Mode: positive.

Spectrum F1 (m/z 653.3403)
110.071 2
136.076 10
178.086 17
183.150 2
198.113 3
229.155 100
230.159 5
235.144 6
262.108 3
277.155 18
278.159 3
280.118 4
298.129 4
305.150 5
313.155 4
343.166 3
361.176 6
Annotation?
C31H49N4O11+; most likely C31H48N4O11 as [M+H]+. No structure assigned. Likely class: Carboxylic acids and derivatives. Confidence 0.93. RT = 3.3 min.
Structure candidates for C31H48N4O11 [M+H]+, most likely first: CCC(C)C(NC(=O)C1CCCN1C(=O)C(NC(=O)C(Cc1ccc(O)cc1)NCC(=O)C(O)C(O)C(O)CO)C(C)C)C(=O)O (in silico) 0.05; CC(C)CC(NC(=O)C1CCCN1C(=O)C(NC(=O)C(Cc1ccc(O)cc1)NCC(=O)C(O)C(O)C(O)CO)C(C)C)C(=O)O (in silico) 0.05; none of these 0.90
Assigned peaks: m/z 136.076 C8H10NO+; m/z 178.086 C10H12NO2+; m/z 229.155 C11H21N2O3+; m/z 235.144 C13H19N2O2+; m/z 277.155 C15H21N2O3+; m/z 305.150 C16H21N2O4+; m/z 313.155 C18H21N2O3+; m/z 361.176 C19H25N2O5+

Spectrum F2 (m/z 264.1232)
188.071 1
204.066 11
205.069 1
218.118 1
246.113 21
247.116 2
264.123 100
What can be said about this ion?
The ion is C14H18NO4+. Confidence 0.97. RT = 3.8 min.
Structure candidates for C14H17NO4 [M+H]+, most likely first: COC1=CC(=O)c2c(c(CO)c(C(C)C)n2C)C1=O 0.11; none of these 0.89
Assigned peaks: m/z 204.066 C11H10NO3+; m/z 246.113 C14H16NO3+; m/z 264.123 C14H18NO4+ precursor

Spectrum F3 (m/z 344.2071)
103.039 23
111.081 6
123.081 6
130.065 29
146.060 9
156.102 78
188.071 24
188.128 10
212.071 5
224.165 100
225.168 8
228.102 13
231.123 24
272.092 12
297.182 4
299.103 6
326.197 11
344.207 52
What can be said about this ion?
The ion is C17H30NO6+. Confidence 0.99. RT = 4.3 min.
Assigned peaks: m/z 103.039 C4H7O3+; m/z 111.081 C7H11O+; m/z 123.081 C8H11O+; m/z 130.065 C9H8N+; m/z 146.060 C9H8NO+; m/z 156.102 C8H14NO2+; m/z 188.071 C11H10NO2+; m/z 188.128 C9H18NO3+; m/z 224.165 C13H22NO2+; m/z 228.102 C14H14NO2+; m/z 231.123 C11H19O5+; m/z 326.197 C17H28NO5+; m/z 344.207 C17H30NO6+ precursor

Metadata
Source: Variovorax sp. GV051
Mass spectrometer: Q Exactive
Run details: material: culture supernatant; strain: Variovorax sp. GV051; method: C18 reverse phase, positive mode, Q Exactive; medium: R2A; extract: methanol-water (1:1)
Title: Populus trees 153 microbial isolates
